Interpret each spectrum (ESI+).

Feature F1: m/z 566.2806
333.1490|18 205.1072|31 173.0805|74 [C8H13O4+] 156.0732|39 155.0701|332 [C8H11O3+] 119.0703|45 [C5H11O3+] 101.0599|41 [C5H9O2+] 87.0445|100 [C4H7O2+] 70.0374|47 69.0341|999 [C4H5O+]
ID: C25H44NO13+; most likely C25H40O13 as [M+NH4]+. No structure assigned. Class: Carboxylic acids and derivatives. Observed at 20.8 min.
Structure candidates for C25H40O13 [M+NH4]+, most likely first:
COC(=O)CC(C)OC(=O)CC(C)OC(=O)CC(C)OC(=O)CC(C)OC(=O)CC(C)OC(=O)CC(C)O (in silico), p=20%
other, p=80%

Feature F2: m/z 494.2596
333.1500|55 184.0724|66 169.0858|62 [C9H13O3+] 155.0702|169 [C8H11O3+] 119.0702|53 [C5H11O3+] 104.1068|53 101.0598|160 [C5H9O2+] 87.0447|152 [C4H7O2+] 83.0497|197 [C5H7O+] 69.0341|999 [C4H5O+]
ID: C22H40NO11+; most likely C22H36O11 as [M+NH4]+. No structure assigned. Class: Carboxylic acids and derivatives. Observed at 20.3 min.

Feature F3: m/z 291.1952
291.1956|160 [C18H27O3+ precursor] 289.1521|65 250.1881|194 249.1845|999 [C16H25O2+ loss of C2H2O] 227.9441|66 226.9256|106 219.1734|167 101.0598|78 [C5H9O2+] 98.9844|235 57.0704|76 [C4H9+]
ID: Composition C18H27O3+; not identified further. Observed at 26.0 min.

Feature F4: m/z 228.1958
181.9510|405 163.9399|891 128.9508|419 116.1435|427 109.1014|718 [C8H13+] 105.9427|803 99.0807|999 [C6H11O+] 95.0859|910 [C7H11+] 83.0860|387 [C6H11+] 81.0705|440 [C6H9+]
ID: Composition C13H26NO2+; not identified further. Observed at 21.0 min.

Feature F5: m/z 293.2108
293.2108|278 [C18H29O3+ precursor] 275.2005|150 [C18H27O2+ loss of H2O] 253.1586|144 229.0749|140 220.1779|206 219.1740|999 [C15H23O+ loss of C3H6O2] 157.0646|192 [C11H9O+] 107.0855|175 [C8H11+] 98.9846|251 81.0702|220 [C6H9+]
ID: Composition C18H29O3+; not identified further. Observed at 19.4 min.

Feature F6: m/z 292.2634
275.2002|61 229.0741|84 220.1777|167 219.1740|999 [C15H23O+ loss of C4H11N] 107.0856|60 [C8H11+] 101.0602|86 98.9844|127 81.0702|80 [C6H9+] 74.0970|94 [C4H12N+] 72.0813|64 [C4H10N+]
ID: Composition C19H34NO+; not identified further. Observed at 19.3 min.

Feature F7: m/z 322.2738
215.9271|105 121.1013|142 [C9H13+] 95.0859|256 [C7H11+] 84.9602|192 83.0858|105 [C6H11+] 81.0704|204 [C6H9+] 69.0703|119 [C5H9+] 67.0548|135 [C5H7+] 62.0607|999 [C2H8NO+] 57.0706|100 [C4H9+]
ID: Level 3: NAE 18:3 | C20H35NO2 | [M+H]+. The chain is known only by its carbons and double bonds. Observed at 26.0 min.

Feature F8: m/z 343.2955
257.8997|41 241.2353|178 240.2317|999 [C15H30NO+] 227.0638|42 133.0855|56 99.0807|34 89.0601|127 87.0445|29 84.9601|38 67.0547|27
ID: Composition C19H39N2O3+; not identified further. Class: Carboxylic acids and derivatives. Observed at 19.6 min.

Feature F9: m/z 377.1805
335.1895|32 212.1184|29 173.0799|41 155.0700|102 [C8H11O3+] 119.0703|119 [C5H11O3+] 101.0600|156 [C5H9O2+] 87.0445|221 [C4H7O2+] 70.0374|32 69.0341|999 [C4H5O+] 59.0497|36
ID: C17H29O9+; most likely C17H28O9 as [M+H]+. No structure assigned. Class: Carboxylic acids and derivatives. Observed at 18.5 min.
Structure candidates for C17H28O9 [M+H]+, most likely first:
COC(=O)CC(C)OC(=O)CC(C)OC(=O)CC(C)OC(=O)CC(C)O (in silico), p=15%
COC(C)CC(=O)OC(C)CC(=O)OC(C)CC(=O)OC(C)CC(=O)O (in silico), p=3%
other, p=82%

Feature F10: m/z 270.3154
270.3149|999 [C18H40N+ precursor] 268.2996|48 228.2324|33 195.1026|66 187.2248|92 186.2213|672 [C12H28N+ loss of C6H12] 95.0856|44 88.0220|90 81.0702|47 57.0704|46 [C4H9+]
ID: Composition C18H40N+; not identified further. Class: Organonitrogen compounds. Observed at 23.2 min.

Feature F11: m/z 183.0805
183.0801|226 [C13H11O+ precursor] 141.9586|46 119.9603|44 118.9674|75 116.9720|46 113.9637|113 106.0370|82 105.0337|999 [C7H5O+ loss of C6H6] 101.9501|251 84.9601|42
ID: C13H11O+; most likely C13H10O as [M+H]+. No structure assigned. Class: Benzene and substituted derivatives. Observed at 21.9 min.
Structure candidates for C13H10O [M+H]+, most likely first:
Benzophenone, O=C(c1ccccc1)c1ccccc1, p=22%
other, p=78%

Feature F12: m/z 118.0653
118.0650|943 [C8H8N+ precursor] 105.0449|142 95.0494|486 92.9993|232 92.0500|137 [C6H6N+ loss of C2H2] 91.0546|999 [C7H7+ loss of HCN] 72.0449|409 59.0736|157 58.0658|117 53.0393|713 [C4H5+ loss of C4H3N]
ID: Composition C8H8N+; not identified further. Observed at 23.7 min.

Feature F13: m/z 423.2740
135.1168|471 [C10H15+] 127.0389|709 [C6H7O3+] 121.1011|641 [C9H13+] 107.0857|427 [C8H11+] 99.0443|909 [C5H7O2+] 97.0287|999 [C5H5O2+] 95.0859|703 [C7H11+] 93.0703|546 [C7H9+] 81.0704|824 [C6H9+] 67.0548|515 [C5H7+]
ID: Composition C24H39O6+; not identified further. Observed at 22.8 min.

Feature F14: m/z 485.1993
485.1982|385 [C21H34NaO11+ precursor] 385.1475|228 [C16H26NaO9+] 381.1510|423 299.1102|746 [C12H20NaO7+] 296.1175|132 295.1151|999 [C13H20NaO6+] 281.0988|212 213.0731|511 [C8H14NaO5+] 209.0783|505 [C9H14NaO4+] 195.0624|460 [C8H12NaO4+]
ID: C21H34NaO11+; most likely C21H34O11 as [M+Na]+. No structure assigned. Class: Carboxylic acids and derivatives. Observed at 18.4 min.
Structure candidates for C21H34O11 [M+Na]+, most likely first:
COC(=O)CC(C)OC(=O)CC(C)OC(=O)CC(C)OC(=O)CC(C)OC(=O)CC(C)O (in silico), p=23%
other, p=77%

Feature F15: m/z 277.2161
275.2770|497 219.1741|376 [C15H23O+ loss of C3H6O] 149.0231|669 135.1167|992 [C10H15+] 121.1012|894 [C9H13+] 107.0857|679 [C8H11+] 95.0859|403 [C7H11+] 93.0702|999 [C7H9+] 81.0704|460 [C6H9+] 79.0547|514 [C6H7+]
ID: Composition C18H29O2+; not identified further. Observed at 19.6 min.

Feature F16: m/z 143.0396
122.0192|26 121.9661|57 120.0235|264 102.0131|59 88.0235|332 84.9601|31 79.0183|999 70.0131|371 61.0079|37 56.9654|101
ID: No confident match or formula. Observed at 22.5 min.

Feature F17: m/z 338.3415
135.1167|446 [C10H15+] 121.1011|500 [C9H13+] 109.1013|444 [C8H13+] 97.1014|801 [C7H13+] 95.0858|649 [C7H11+] 88.0219|479 83.0860|999 [C6H11+] 81.0704|584 [C6H9+] 69.0704|821 [C5H9+] 57.0706|750 [C4H9+]
ID: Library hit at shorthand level: FA 22:1 amide | C22H43NO | [M+H]+. (fatty acid amide). Observed at 21.3 min.

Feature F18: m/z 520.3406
502.3288|22 299.0637|22 185.0770|75 184.0730|999 [C5H15NO4P+] 124.9997|30 105.1107|41 104.1072|629 [C5H14NO+] 89.0602|25 86.0968|126 [C5H12N+] 60.0813|34
ID: [M+H]+ of LPC 18:2, C26H50NO7P (rule-based lipid annotation). Observed at 24.1 min.

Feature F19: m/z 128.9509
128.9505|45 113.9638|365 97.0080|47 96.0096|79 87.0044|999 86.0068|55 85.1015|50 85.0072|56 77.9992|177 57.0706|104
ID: Not annotated. Observed at 21.0 min.

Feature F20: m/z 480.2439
303.0493|69 205.1069|39 173.0808|77 [C8H13O4+] 156.0732|30 155.0701|279 [C8H11O3+] 119.0705|61 [C5H11O3+] 101.0599|50 [C5H9O2+] 87.0445|140 [C4H7O2+] 70.0374|43 69.0341|999 [C4H5O+]
ID: C21H38NO11+; most likely C21H34O11 as [M+NH4]+. No structure assigned. Class: Carboxylic acids and derivatives. Observed at 18.6 min.
Structure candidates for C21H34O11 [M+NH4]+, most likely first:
COC(=O)CC(C)OC(=O)CC(C)OC(=O)CC(C)OC(=O)CC(C)OC(=O)CC(C)O (in silico), p=20%
other, p=80%

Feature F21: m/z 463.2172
212.1183|32 201.2401|84 200.2369|507 155.0702|160 [C8H11O3+] 119.0702|74 [C5H11O3+] 101.0599|59 [C5H9O2+] 87.0445|147 [C4H7O2+] 81.0702|29 70.0373|48 69.0341|999 [C4H5O+]
ID: Composition C21H35O11+; not identified further. Class: Carboxylic acids and derivatives. Observed at 18.6 min.

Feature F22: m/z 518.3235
299.0602|47 267.9268|32 185.0762|52 184.0731|999 [C5H15NO4P+] 167.0548|31 124.9996|47 [C2H6O4P+] 104.1072|667 [C5H14NO+] 89.0600|57 86.0969|101 [C5H12N+] 60.0813|38
ID: Lipid: LPC 18:3 (C26H48NO7P, [M+H]+). Double-bond position and branching are not determined. Observed at 19.8 min.

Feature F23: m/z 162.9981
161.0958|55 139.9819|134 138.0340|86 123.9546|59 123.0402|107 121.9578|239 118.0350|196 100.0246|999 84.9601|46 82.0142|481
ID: Not annotated. Observed at 18.0 min.

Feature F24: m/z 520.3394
502.3264|16 337.2741|11 299.0612|12 185.0766|61 184.0730|999 [C5H15NO4P+] 124.9995|39 105.1105|57 104.1072|738 [C5H14NO+] 86.0968|124 [C5H12N+] 60.0815|37
ID: [M+H]+ of LPC 18:2, C26H50NO7P (rule-based lipid annotation). Observed at 24.6 min.

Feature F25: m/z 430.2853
430.2845|46 [C28H36N3O+ precursor] 428.2688|12 220.1774|158 219.1740|999 [C15H23O+] 213.1215|96 212.1179|697 [C13H14N3+] 203.1422|13 119.0855|12 94.0651|13 89.0597|13
ID: Ion formula probably C28H36N3O+. Observed at 17.8 min.
Structure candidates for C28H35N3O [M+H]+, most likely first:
CC(C)(C)c1cc(CNC(=Nc2ccccc2)Nc2ccccc2)cc(C(C)(C)C)c1O (in silico), p=13%
other, p=87%

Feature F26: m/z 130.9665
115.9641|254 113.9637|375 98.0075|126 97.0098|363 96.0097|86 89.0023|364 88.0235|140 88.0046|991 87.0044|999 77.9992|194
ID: No confident match or formula. Observed at 20.9 min.

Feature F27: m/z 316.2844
316.2844|139 [C18H38NO3+ precursor] 270.2427|89 [C16H32NO2+ loss of C2H6O] 219.1746|88 181.0496|136 99.0806|107 [C6H11O+] 95.0856|114 [C7H11+] 87.0444|175 [C4H7O2+] 84.9601|130 81.0703|125 [C6H9+] 60.0451|999 [C2H6NO+]
ID: Composition C18H38NO3+; not identified further. Observed at 22.4 min.

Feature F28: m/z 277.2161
219.1740|999 [C15H23O+ loss of C3H6O] 149.1323|290 [C11H17+] 149.0231|582 135.1167|684 [C10H15+] 121.1012|605 [C9H13+] 107.0857|486 [C8H11+] 95.0859|318 [C7H11+] 93.0702|632 [C7H9+] 81.0703|389 [C6H9+] 79.0547|395 [C6H7+]
ID: Composition C18H29O2+; not identified further. Observed at 19.3 min.

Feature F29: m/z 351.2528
261.2210|595 [C18H29O+ loss of C3H6O3] 259.2052|999 [C18H27O+ loss of C3H8O3] 149.1325|506 [C11H17+] 147.1167|694 [C11H15+] 135.1168|659 [C10H15+] 133.1011|522 [C10H13+] 121.1012|646 [C9H13+] 95.0859|716 [C7H11+] 93.0703|491 [C7H9+] 81.0704|741 [C6H9+]
ID: Composition C21H35O4+; not identified further. Observed at 18.7 min.

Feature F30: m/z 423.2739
127.0388|529 [C6H7O3+] 121.1011|725 [C9H13+] 119.0858|455 [C9H11+] 107.0859|526 [C8H11+] 99.0444|693 [C5H7O2+] 97.0287|999 [C5H5O2+] 95.0859|771 [C7H11+] 93.0702|577 [C7H9+] 81.0704|912 [C6H9+] 67.0548|612 [C5H7+]
ID: Composition C24H39O6+; not identified further. Observed at 21.2 min.

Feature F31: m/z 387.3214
219.1736|48 133.0860|75 116.0898|55 116.0707|86 [C5H10NO2+] 115.0867|999 [C5H11N2O+] 105.0701|180 [C8H9+] 97.0650|51 [C6H9O+] 89.0602|138 81.0702|64 [C6H9+] 70.0658|222 [C4H8N+]
ID: C21H43N2O4+; most likely C21H42N2O4 as [M+H]+. No structure assigned. Class: Carboxylic acids and derivatives. Observed at 23.2 min.

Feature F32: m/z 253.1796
212.1179|97 198.1202|139 197.1169|999 [C11H17O3+ loss of C4H8] 179.1063|179 [C11H15O2+ loss of C4H10O] 142.0577|57 141.0544|638 [C7H9O3+] 123.0440|56 [C7H7O2+] 98.9845|119 97.0287|58 [C5H5O2+] 57.0706|203 [C4H9+]
ID: C15H25O3+; most likely C15H24O3 as [M+H]+. No structure assigned. Observed at 24.3 min.
Structure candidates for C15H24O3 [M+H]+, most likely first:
5,7-ditert-butyl-8-oxabicyclo[3.2.1]octane-3,6-dione, CC(C)(C)C1C(=O)C2(C(C)(C)C)CC(=O)CC1O2, p=7%
CC(C)(C)CC(=O)C=CC=CC(=O)OC(C)(C)C (in silico), p=4%
other, p=89%

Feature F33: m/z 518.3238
417.4547|31 299.0616|62 185.0760|65 184.0731|999 [C5H15NO4P+] 123.9155|27 104.1073|659 [C5H14NO+] 87.1004|27 86.0967|114 [C5H12N+] 73.0474|27 60.0813|56 [C3H10N+]
ID: LPC 18:3, C26H48NO7P, [M+H]+; lysophosphatidylcholine by its class-specific fragments. Double-bond position and branching are not determined. Observed at 19.0 min.

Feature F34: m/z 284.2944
284.2945|999 [C18H38NO+ precursor] 233.8985|70 231.8988|71 198.2215|132 [C13H28N+ loss of C5H10O] 186.2210|85 [C12H28N+ loss of C6H10O] 161.0590|101 151.0388|145 99.0807|296 [C6H11O+] 89.0600|82 81.0702|58 [C6H9+]
ID: C18H38NO+; most likely C18H37NO as [M+H]+. No structure assigned. Observed at 26.5 min.

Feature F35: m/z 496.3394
478.3288|22 313.2730|25 185.0766|52 184.0730|999 [C5H15NO4P+] 124.9997|27 105.1104|31 104.1072|602 [C5H14NO+] 86.0968|116 [C5H12N+] 60.0814|31
ID: LPC 16:0, C24H50NO7P, [M+H]+; lysophosphatidylcholine by its class-specific fragments. The spectrum gives chain length, not branching or attachment site. Observed at 26.8 min.

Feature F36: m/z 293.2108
293.2095|427 [C18H29O3+ precursor] 291.2711|309 253.1585|232 219.1741|999 [C15H23O+ loss of C3H6O2] 157.0647|260 [C11H9O+] 121.1011|224 [C9H13+] 107.0857|231 [C8H11+] 98.9844|535 87.0555|219 81.0704|265 [C6H9+]
ID: Composition C18H29O3+; not identified further. Observed at 20.6 min.

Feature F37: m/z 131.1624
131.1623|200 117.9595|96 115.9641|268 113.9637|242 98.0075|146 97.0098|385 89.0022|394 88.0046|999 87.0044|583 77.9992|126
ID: Unknown. Observed at 23.4 min.

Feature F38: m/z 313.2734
313.2729|451 [C19H37O3+ precursor] 267.9283|731 249.9176|459 95.0859|476 [C7H11+] 85.1016|518 [C6H13+] 84.9601|627 83.0860|374 [C6H11+] 81.0703|368 [C6H9+] 71.0861|905 [C5H11+] 57.0705|999 [C4H9+]
ID: Composition C19H37O3+; not identified further. Observed at 26.5 min.

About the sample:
Organism or sample type: Nelumbo nucifera
Mass spectrometer: Q Exactive
Study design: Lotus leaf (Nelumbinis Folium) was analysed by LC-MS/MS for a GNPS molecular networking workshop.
Sample metadata: material: leaf; method: Q Exactive
Study: Workshop molecular network
